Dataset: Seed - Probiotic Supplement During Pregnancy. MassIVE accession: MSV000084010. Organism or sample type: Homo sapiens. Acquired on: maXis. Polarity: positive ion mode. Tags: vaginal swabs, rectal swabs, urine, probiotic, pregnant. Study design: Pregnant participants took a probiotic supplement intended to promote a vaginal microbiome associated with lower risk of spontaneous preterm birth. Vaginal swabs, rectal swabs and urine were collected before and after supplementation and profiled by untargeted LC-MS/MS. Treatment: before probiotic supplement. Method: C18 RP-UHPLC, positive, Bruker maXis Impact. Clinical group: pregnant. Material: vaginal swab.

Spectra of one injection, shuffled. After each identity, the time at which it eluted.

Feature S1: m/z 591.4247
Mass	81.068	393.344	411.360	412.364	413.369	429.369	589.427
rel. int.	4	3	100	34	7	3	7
label	-	-	C29H47O+	-	-	-	-
Which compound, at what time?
Likely formula C35H58O7 ([M+H]+, ion C35H59O7+). (p = 0.95). tR 8.0 min.
Ranked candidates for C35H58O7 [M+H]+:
- 47% CCC(CCC(C)C1CCC2C3C(=O)C=C4CC(OC5OC(CO)C(O)C(O)C5O)CCC4(C)C3CCC12C)C(C)C
- 53% other

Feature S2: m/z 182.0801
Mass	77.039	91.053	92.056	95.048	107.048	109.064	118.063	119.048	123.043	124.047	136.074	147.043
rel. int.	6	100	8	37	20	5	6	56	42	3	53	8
label	C6H5+ phenyl	C7H7+ benzyl/tropylium	-	C6H7O+ (piece *c1ccc(O)cc1)	C7H7O+ hydroxybenzyl	C7H9O+ (piece *Cc1ccc(O)cc1)	-	C8H7O+ (loss of CH5NO2)	C7H7O2+ (loss of C2H5NO)	-	C8H10NO+ tyrosine immonium	C9H7O2+ (loss of H2O + NH3)
What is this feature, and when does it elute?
[M+H]+ of Tyrosine (C9H11NO3); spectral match. NC(Cc1ccc(O)cc1)C(=O)O. tR 0.3 min.

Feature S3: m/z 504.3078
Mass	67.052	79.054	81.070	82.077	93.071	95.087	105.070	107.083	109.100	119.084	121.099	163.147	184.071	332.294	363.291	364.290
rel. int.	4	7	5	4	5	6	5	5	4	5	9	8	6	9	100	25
label	-	C6H7+	C6H9+	-	C7H9+	C7H11+	C8H9+	-	C8H13+	-	-	C12H19+	-	C22H38NO+	C23H39O3+	-
Identity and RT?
Composition C25H47NO7P+; not identified further. Class: Glycerophospholipids. (p = 1.00). tR 6.4 min.

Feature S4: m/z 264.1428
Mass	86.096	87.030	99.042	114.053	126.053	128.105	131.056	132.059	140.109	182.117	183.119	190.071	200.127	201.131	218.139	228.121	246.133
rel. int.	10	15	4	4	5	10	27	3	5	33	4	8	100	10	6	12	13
label	C5H12N+	-	-	-	C6H8NO2+	-	-	-	C8H14NO+	C10H16NO2+ (loss of CH6O4)	-	C7H12NO5+ (loss of C4H10O)	C10H18NO3+ (loss of CH2O2 + H2O)	-	C10H20NO4+ (loss of CH2O2)	C11H18NO4+ (loss of 2 H2O)	C11H20NO5+ (loss of H2O)
Which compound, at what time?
Likely formula C11H21NO6 ([M+H]+, ion C11H22NO6+). Class: Carboxylic acids and derivatives. (p = 0.98). tR 0.4 min.
Ranked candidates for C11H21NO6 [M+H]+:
- 19% CC(C)CC(NCC(=O)C(O)C(O)CO)C(=O)O
- 16% CC(C)CC(NCC1(O)OCC(O)C1O)C(=O)O (in silico)
- 65% other

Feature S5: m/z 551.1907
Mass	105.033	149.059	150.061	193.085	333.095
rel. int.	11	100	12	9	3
label	C7H5O+	C9H9O2+	-	C11H13O3+	-
Identity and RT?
Likely formula C30H30O10 ([M+H]+, ion C30H31O10+). (p = 0.97). tR 6.7 min.
Ranked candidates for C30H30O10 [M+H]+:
- 22% O=C(OCCOCCOC(=O)c1ccccc1C(=O)OCCOCCOC(=O)c1ccccc1)c1ccccc1 (in silico)
- 78% other

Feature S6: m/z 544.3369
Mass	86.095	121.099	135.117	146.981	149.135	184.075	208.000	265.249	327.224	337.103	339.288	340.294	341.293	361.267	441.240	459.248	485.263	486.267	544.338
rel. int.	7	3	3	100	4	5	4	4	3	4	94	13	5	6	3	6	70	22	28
label	-	-	-	C2H5NaO4P+	-	-	-	-	-	-	-	-	-	-	-	C21H41NaO7P+ (loss of C5H11N)	C23H43NaO7P+ (loss of C3H9N)	-	C26H52NNaO7P+ precursor
Identity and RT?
Likely formula C26H52NO7P ([M+Na]+, ion C26H52NNaO7P+). Class: Glycerophospholipids. (p = 0.97). tR 6.6 min.

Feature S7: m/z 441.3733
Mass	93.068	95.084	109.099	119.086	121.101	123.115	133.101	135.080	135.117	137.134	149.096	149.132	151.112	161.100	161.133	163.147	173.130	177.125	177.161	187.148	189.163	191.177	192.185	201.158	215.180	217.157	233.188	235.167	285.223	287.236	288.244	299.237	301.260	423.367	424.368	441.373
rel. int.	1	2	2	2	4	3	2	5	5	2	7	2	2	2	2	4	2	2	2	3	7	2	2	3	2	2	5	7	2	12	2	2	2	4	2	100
label	-	C7H11+	C8H13+	C9H11+	C9H13+	-	C10H13+	C9H11O+	C10H15+	C10H17+	C10H13O+	C11H17+	-	-	C12H17+	C12H19+	-	-	-	C14H19+	C14H21+	C14H23+	-	-	C16H23+	-	C16H25O+	C15H23O2+	-	C20H31O+	-	-	-	C30H47O+ (loss of H2O)	-	C30H49O2+ precursor
Which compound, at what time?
Formula C30H48O2, ion [M+H]+. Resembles 11-oxo-alpha-amyrin (CC1CCC2(C)CCC3(C)C(=CC(=O)C4C5(C)CCC(O)C(C)(C)C5CCC43C)C2C1C) but not peak for peak; possibly an isomer. Class: Lipids and lipid-like molecules / Prenol lipids. tR 9.0 min.

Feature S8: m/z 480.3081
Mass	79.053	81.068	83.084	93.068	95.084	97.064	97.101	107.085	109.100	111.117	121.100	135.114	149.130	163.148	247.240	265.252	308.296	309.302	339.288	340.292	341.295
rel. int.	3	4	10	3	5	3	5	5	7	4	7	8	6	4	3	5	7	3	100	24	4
label	-	-	C6H11+	-	C7H11+	-	C7H13+	C8H11+	C8H13+	-	C9H13+	-	-	-	-	C18H33O+	C20H38NO+	-	C21H39O3+	-	-
Annotation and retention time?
Fragments are those of a lysophosphatidylethanolamine. Mass fits LPE 18:1, C23H46NO7P, as [M+H]+. The chain is known only by its carbons and double bonds. tR 6.5 min.

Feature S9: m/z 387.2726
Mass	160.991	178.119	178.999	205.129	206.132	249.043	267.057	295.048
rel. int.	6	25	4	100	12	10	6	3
label	-	C9H17NNaO+	-	C10H18N2NaO+	-	-	-	-
What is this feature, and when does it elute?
Composition C20H36N4NaO2+; not identified further. (p = 0.98). tR 3.7 min.

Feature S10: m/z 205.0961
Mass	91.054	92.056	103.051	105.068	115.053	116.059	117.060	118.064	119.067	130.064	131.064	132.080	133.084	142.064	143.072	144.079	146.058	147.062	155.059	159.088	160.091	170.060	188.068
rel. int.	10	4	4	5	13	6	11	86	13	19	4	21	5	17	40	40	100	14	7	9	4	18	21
label	C7H7+	-	-	-	C9H7+ (loss of C2H6N2O2)	-	-	C8H8N+ (piece *c1c[nH]c2ccccc12)	-	C9H8N+ indolylmethyl (quinolinium)	-	C9H10N+ (piece *Cc1c[nH]c2ccccc12)	-	C10H8N+ (loss of CH5NO2)	-	C10H10N+ (loss of CH3NO2)	-	-	-	-	-	C11H8NO+ (loss of H2O + NH3)	-
What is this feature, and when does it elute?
Tryptophan, C11H12N2O2, [M+H]+, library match (level 2). SMILES OC(=O)C(N)Cc1c[nH]c2ccccc12. tR 0.9 min.

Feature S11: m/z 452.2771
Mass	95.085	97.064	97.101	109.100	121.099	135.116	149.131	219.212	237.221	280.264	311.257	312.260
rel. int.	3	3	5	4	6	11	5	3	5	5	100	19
label	-	-	C7H13+	C8H13+	-	C10H15+	C11H17+	-	C16H29O+	C18H34NO+	C19H35O3+	-
Identity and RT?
Fragments are those of a lysophosphatidylethanolamine. Mass fits LPE 16:1, C21H42NO7P, as [M+H]+. The chain is known only by its carbons and double bonds. tR 5.9 min.

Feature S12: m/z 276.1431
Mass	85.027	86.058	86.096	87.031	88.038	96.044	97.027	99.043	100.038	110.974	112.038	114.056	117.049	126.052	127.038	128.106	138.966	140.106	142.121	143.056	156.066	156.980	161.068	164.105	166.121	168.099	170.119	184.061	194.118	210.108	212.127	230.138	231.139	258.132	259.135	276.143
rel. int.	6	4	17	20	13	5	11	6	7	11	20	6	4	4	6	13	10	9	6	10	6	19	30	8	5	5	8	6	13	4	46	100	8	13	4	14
label	-	-	C5H12N+	-	C3H6NO2+	C5H6NO+	C5H5O2+	C5H7O2+	C4H6NO2+	-	C5H6NO2+	C5H8NO2+	-	-	C6H7O3+	C7H14NO+	-	C8H14NO+	-	-	C7H10NO3+	-	-	-	C10H16NO+	-	C9H16NO2+	-	C11H16NO2+ (loss of CH6O4)	-	C11H18NO3+ (loss of CH2O2 + H2O)	C11H20NO4+ (loss of CH2O2)	-	C12H20NO5+ (loss of H2O)	-	C12H22NO6+ precursor
Which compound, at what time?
Composition C12H22NO6+; not identified further. Class: Carboxylic acids and derivatives. (p = 1.00). tR 0.4 min.
Ranked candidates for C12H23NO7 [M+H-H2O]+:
- 18% CC(C)CC(NCC(=O)C(O)C(O)C(O)CO)C(=O)O
- 16% CC(C)CC(NC(C=O)C(O)C(O)C(O)CO)C(=O)O
- 66% other

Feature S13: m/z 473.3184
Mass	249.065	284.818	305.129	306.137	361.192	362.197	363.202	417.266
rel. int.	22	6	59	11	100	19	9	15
label	C13H14O3P+	-	C17H22O3P+	-	C21H30O3P+	-	-	-
What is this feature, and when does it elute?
Likely formula C29H45O3P ([M+H]+, ion C29H46O3P+). (p = 0.92). tR 9.3 min.
Ranked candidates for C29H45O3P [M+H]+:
- 25% CC(C)(C)c1ccc(OP(C)(=O)Oc2ccc(C(C)(C)C)cc2C(C)(C)C)c(C(C)(C)C)c1
- 14% bis(2,4-ditert-butylphenyl) methyl phosphite, COP(Oc1ccc(C(C)(C)C)cc1C(C)(C)C)Oc1ccc(C(C)(C)C)cc1C(C)(C)C
- 11% Cc1cc(C(C)(C)C)c(OP(O)Oc2ccc(C(C)(C)C)cc2C(C)(C)C)c(C(C)(C)C)c1
- 50% other

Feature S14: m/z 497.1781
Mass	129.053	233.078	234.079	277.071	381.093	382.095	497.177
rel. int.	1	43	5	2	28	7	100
label	-	C11H14NaO4+	-	-	C19H18NaO7+	-	C25H30NaO9+ precursor
What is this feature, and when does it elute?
Likely formula C25H30O9 ([M+Na]+, ion C25H30NaO9+). Class: Benzene and substituted derivatives. (p = 0.92). tR 5.7 min.

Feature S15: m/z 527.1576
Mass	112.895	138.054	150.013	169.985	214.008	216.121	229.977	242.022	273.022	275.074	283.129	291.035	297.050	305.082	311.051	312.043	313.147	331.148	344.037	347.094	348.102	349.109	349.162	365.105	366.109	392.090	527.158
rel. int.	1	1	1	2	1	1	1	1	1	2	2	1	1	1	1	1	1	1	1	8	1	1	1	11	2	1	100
label	-	-	-	-	-	-	-	-	-	-	-	C8H12NaO10+	-	C10H18NaO9+	-	-	C12H25O9+	-	-	C12H20NaO10+	-	C12H22NaO10+	-	C12H22NaO11+	-	-	C18H32NaO16+ precursor
Identity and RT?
Likely formula C18H32O16 ([M+Na]+, ion C18H32NaO16+). Class: Organooxygen compounds. (p = 0.90). tR 0.2 min.
Ranked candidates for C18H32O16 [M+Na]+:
- 11% Melezitose, OCC1OC(OC2C(O)C(CO)OC2(CO)OC2OC(CO)C(O)C(O)C2O)C(O)C(O)C1O
- 4% OCC(O)C1OC(OCC2OC(O)C(OC3OC(CO)C(O)C(O)C3O)C(O)C2O)C(O)C1O
- 85% other

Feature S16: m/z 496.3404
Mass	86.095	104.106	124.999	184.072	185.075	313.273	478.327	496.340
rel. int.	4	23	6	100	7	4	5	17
label	-	C5H14NO+	C2H6O4P+	C5H15NO4P+	-	C19H37O3+	C24H49NO6P+ (loss of H2O)	C24H51NO7P+ precursor
Which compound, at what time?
[M+H]+ of LPC 16:0, C24H50NO7P (rule-based lipid annotation). The spectrum gives chain length, not branching or attachment site. tR 6.5 min.

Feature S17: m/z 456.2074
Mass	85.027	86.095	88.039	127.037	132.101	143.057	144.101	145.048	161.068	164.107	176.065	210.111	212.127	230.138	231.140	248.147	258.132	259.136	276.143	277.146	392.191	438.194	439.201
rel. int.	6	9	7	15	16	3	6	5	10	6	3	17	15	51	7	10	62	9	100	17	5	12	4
label	C4H5O2+	C5H12N+	C3H6NO2+	C6H7O3+	C6H14NO2+	-	C7H14NO2+	C6H9O4+	-	C10H14NO+	-	-	C11H18NO3+	C11H20NO4+	-	C11H22NO5+	C12H20NO5+	-	C12H22NO6+	-	C17H30NO9+ (loss of CH2O2 + H2O)	C18H32NO11+ (loss of H2O)	-
Which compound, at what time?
Likely formula C18H33NO12 ([M+H]+, ion C18H34NO12+). (p = 0.98). tR 0.4 min.
Ranked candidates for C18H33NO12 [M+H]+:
- 23% CC(C)CC(NCC1(O)OCC(O)C(OC2OC(CO)C(O)C(O)C2O)C1O)C(=O)O
- 13% CC(C)CC(NCC1(O)OC(CO)C(OC2OC(CO)C(O)C(O)C2O)C1O)C(=O)O
- 64% other

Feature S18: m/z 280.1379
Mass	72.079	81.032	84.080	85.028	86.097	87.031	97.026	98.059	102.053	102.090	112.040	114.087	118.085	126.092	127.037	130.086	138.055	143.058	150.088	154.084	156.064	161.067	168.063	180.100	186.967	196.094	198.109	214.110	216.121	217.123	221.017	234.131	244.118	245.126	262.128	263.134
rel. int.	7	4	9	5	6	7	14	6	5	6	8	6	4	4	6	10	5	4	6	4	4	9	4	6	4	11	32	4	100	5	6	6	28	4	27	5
label	C4H10N+	-	C5H10N+	C4H5O2+	C5H12N+	-	-	C5H8NO+	-	-	C5H6NO2+	-	-	-	C6H7O3+	C6H12NO2+	C7H8NO2+	-	-	-	-	-	-	-	-	-	-	C10H16NO4+ (loss of CH6O3)	C10H18NO4+ (loss of CH2O2 + H2O)	-	-	C10H20NO5+ (loss of CH2O2)	C11H18NO5+ (loss of 2 H2O)	-	C11H20NO6+ (loss of H2O)	-
Identity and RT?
Likely formula C11H21NO7 ([M+H]+, ion C11H22NO7+). Class: Carboxylic acids and derivatives. (p = 0.98). tR 0.3 min.
Ranked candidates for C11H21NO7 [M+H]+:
- 22% CC(C)C(NCC(=O)C(O)C(O)C(O)CO)C(=O)O
- 20% N-(1-Deoxy-1-fructosyl)valine, CC(C)C(NCC1(O)OC(CO)C(O)C1O)C(=O)O
- 19% N-(1-deoxy-fructopyranos-1-yl)-valine betaine, CC(C)C(NCC1(O)OCC(O)C(O)C1O)C(=O)O
- 8% CC(C)C(NC(C=O)C(O)C(O)C(O)CO)C(=O)O
- 31% other
